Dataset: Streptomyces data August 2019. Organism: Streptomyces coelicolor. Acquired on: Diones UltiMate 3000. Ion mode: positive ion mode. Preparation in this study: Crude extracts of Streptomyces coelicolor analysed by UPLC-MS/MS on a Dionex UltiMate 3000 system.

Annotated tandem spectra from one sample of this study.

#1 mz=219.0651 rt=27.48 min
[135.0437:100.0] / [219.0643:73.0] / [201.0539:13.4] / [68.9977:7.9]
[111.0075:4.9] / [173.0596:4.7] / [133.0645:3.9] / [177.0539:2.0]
Ion C12H11O4+, likely [M+H]+ of C12H10O4; structure open.
Peak assignments: 68.9977 C3HO2+ | 111.0075 C5H3O3+ | 135.0437 C8H7O2+ | 173.0596 C11H9O2+ | 201.0539 C12H9O3+ | 219.0643 C12H11O4+ (precursor)
Chance of each structure for C12H10O4 [M+H]+: Cc1cccc(O)c1-c1cc(O)cc(=O)o1 (in silico) (0.06) | 3-acetyl-4-hydroxy-5-methylchromen-2-one, CC(=O)c1c(O)c2c(C)cccc2oc1=O (0.05) | something else (0.89)

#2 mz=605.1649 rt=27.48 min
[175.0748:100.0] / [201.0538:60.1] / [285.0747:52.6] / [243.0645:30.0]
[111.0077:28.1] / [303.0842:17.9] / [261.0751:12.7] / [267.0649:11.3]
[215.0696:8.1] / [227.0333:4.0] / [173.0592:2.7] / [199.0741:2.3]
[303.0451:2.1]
Composition C32H29O12+; not identified further.
Peak assignments: 111.0077 C5H3O3+ | 175.0748 C11H11O2+ | 201.0538 C12H9O3+ | 215.0696 C13H11O3+ | 227.0333 C13H7O4+ | 243.0645 C14H11O4+ | 261.0751 C14H13O5+ | 267.0649 C16H11O4+ | 285.0747 C16H13O5+ | 303.0842 C16H15O6+

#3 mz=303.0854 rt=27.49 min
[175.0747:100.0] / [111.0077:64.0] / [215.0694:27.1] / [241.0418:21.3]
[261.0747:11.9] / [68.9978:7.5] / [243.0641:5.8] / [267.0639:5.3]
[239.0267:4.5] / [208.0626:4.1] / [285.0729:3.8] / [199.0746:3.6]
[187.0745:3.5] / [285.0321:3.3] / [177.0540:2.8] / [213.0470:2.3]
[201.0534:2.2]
Composition C16H15O6+; not identified further.
Peak assignments: 68.9978 C3HO2+ | 111.0077 C5H3O3+ | 175.0747 C11H11O2+ | 215.0694 C13H11O3+ | 243.0641 C14H11O4+ | 261.0747 C14H13O5+ | 267.0639 C16H11O4+

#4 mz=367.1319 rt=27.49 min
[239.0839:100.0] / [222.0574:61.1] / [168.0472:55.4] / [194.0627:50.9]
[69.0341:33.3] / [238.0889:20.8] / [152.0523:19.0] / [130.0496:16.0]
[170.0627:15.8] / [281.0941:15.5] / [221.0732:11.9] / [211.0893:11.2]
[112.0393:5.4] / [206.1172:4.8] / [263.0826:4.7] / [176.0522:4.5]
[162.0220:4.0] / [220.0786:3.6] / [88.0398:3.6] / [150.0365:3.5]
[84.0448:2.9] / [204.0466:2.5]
Ion C17H23N2O5S+, likely [M+H]+ of C17H22N2O5S; structure open.
Peak assignments: 69.0341 C4H5O+ | 112.0393 C5H6NO2+ | 130.0496 C5H8NO3+ | 152.0523 C8H10NS+ | 162.0220 C5H8NO3S+ | 168.0472 C8H10NOS+ | 170.0627 C8H12NOS+ | 176.0522 C10H10NS+ | 194.0627 C10H12NOS+ | 206.1172 C12H16NO2+ | 211.0893 C10H15N2OS+ | 221.0732 C11H13N2OS+ | 222.0574 C11H12NO2S+ | 238.0889 C12H16NO2S+ | 239.0839 C11H15N2O2S+ | 263.0826 C13H15N2O2S+ | 281.0941 C13H17N2O3S+

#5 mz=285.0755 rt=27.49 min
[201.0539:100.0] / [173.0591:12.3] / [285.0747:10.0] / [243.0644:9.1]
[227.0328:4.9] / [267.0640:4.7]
Composition C16H13O5+; not identified further. Possibly formed in the source.
Peak assignments: 173.0591 C11H9O2+ | 201.0539 C12H9O3+ | 227.0328 C13H7O4+ | 243.0644 C14H11O4+ | 267.0640 C16H11O4+ | 285.0747 C16H13O5+ (precursor)

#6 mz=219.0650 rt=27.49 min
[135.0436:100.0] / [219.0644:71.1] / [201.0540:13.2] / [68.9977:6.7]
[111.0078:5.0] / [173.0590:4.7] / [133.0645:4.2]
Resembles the [M+H-H2O]+ spectrum of 4-oxo-5-phenylpentanoic acid (O=C(O)CCC(=O)Cc1ccccc1, m/z 175.0754); the precursor differs by +CO2. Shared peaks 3, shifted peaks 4. That gives C12H11O4+. Probably a carboxyl group added; the site is not known. The scaffold is a hypothesis.
Peak assignments: 133.0645 C9H9O+ | 135.0436 C8H7O2+ | 173.0590 C11H9O2+ | 201.0540 C12H9O3+ | 219.0644 C12H11O4+ (precursor)

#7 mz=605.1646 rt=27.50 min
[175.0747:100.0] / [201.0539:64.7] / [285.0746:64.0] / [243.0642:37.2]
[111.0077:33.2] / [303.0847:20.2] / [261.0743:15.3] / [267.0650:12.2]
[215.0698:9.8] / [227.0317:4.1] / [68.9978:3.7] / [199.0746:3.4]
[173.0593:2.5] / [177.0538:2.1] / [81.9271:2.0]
Composition C32H29O12+; not identified further.
Peak assignments: 111.0077 C5H3O3+ | 175.0747 C11H11O2+ | 201.0539 C12H9O3+ | 215.0698 C13H11O3+ | 243.0642 C14H11O4+ | 261.0743 C14H13O5+ | 267.0650 C16H11O4+ | 285.0746 C16H13O5+ | 303.0847 C16H15O6+

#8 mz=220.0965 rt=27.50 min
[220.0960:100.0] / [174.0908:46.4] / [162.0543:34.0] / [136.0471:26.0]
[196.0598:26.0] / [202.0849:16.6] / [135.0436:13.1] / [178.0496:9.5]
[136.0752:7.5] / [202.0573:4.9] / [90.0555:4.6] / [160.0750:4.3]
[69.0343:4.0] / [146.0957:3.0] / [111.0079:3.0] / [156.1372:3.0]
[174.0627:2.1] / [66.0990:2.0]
Composition C12H14NO3+; not identified further.
Peak assignments: 69.0343 C4H5O+ | 90.0555 C3H8NO2+ | 111.0079 C5H3O3+ | 135.0436 C8H7O2+ | 136.0752 C8H10NO+ | 146.0957 C10H12N+ | 160.0750 C10H10NO+ | 162.0543 C9H8NO2+ | 174.0908 C11H12NO+ | 178.0496 C9H8NO3+ | 202.0849 C12H12NO2+ | 220.0960 C12H14NO3+ (precursor)

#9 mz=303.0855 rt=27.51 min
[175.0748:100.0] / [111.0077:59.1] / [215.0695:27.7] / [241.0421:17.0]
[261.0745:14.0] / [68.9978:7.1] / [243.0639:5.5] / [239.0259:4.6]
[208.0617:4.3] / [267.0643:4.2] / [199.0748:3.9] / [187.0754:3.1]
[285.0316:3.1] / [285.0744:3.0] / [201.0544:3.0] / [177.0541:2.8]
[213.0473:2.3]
Composition C16H15O6+; not identified further.
Peak assignments: 68.9978 C3HO2+ | 111.0077 C5H3O3+ | 175.0748 C11H11O2+ | 215.0695 C13H11O3+ | 243.0639 C14H11O4+ | 261.0745 C14H13O5+ | 267.0643 C16H11O4+

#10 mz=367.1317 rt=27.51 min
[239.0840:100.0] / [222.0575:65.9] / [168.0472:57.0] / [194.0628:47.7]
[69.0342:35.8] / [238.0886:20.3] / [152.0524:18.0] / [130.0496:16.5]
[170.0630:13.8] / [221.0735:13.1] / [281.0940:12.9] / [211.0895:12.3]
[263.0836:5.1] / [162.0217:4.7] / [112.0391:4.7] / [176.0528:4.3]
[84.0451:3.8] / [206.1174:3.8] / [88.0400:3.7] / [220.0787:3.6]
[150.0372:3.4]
Ion C17H23N2O5S+, likely [M+H]+ of C17H22N2O5S; structure open. Likely class: Carboxylic acids and derivatives.
Peak assignments: 69.0342 C4H5O+ | 112.0391 C5H6NO2+ | 130.0496 C5H8NO3+ | 152.0524 C8H10NS+ | 162.0217 C5H8NO3S+ | 168.0472 C8H10NOS+ | 170.0630 C8H12NOS+ | 176.0528 C10H10NS+ | 194.0628 C10H12NOS+ | 211.0895 C10H15N2OS+ | 221.0735 C11H13N2OS+ | 222.0575 C11H12NO2S+ | 238.0886 C12H16NO2S+ | 239.0840 C11H15N2O2S+ | 263.0836 C13H15N2O2S+ | 281.0940 C13H17N2O3S+

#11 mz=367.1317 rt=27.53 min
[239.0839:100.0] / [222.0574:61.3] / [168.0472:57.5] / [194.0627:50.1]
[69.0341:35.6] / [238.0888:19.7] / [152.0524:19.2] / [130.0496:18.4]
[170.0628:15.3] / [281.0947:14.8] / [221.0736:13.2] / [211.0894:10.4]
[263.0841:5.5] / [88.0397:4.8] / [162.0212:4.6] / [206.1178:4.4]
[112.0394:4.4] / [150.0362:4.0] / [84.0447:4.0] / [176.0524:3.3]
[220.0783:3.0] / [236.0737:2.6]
Ion C17H23N2O5S+, likely [M+H]+ of C17H22N2O5S; structure open. Likely class: Carboxylic acids and derivatives.
Peak assignments: 69.0341 C4H5O+ | 88.0397 C3H6NO2+ | 112.0394 C5H6NO2+ | 130.0496 C5H8NO3+ | 152.0524 C8H10NS+ | 162.0212 C5H8NO3S+ | 168.0472 C8H10NOS+ | 170.0628 C8H12NOS+ | 194.0627 C10H12NOS+ | 206.1178 C12H16NO2+ | 211.0894 C10H15N2OS+ | 221.0736 C11H13N2OS+ | 222.0574 C11H12NO2S+ | 238.0888 C12H16NO2S+ | 239.0839 C11H15N2O2S+ | 263.0841 C13H15N2O2S+ | 281.0947 C13H17N2O3S+

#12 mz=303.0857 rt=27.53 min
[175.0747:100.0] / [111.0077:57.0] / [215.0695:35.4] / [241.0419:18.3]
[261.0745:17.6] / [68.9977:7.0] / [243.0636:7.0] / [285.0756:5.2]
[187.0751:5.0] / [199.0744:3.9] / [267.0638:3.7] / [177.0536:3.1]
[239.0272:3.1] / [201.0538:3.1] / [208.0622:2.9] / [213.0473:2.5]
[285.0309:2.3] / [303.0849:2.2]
Composition C16H15O6+; not identified further.
Peak assignments: 68.9977 C3HO2+ | 111.0077 C5H3O3+ | 175.0747 C11H11O2+ | 187.0751 C12H11O2+ | 215.0695 C13H11O3+ | 243.0636 C14H11O4+ | 261.0745 C14H13O5+ | 285.0756 C16H13O5+ | 303.0849 C16H15O6+ (precursor)
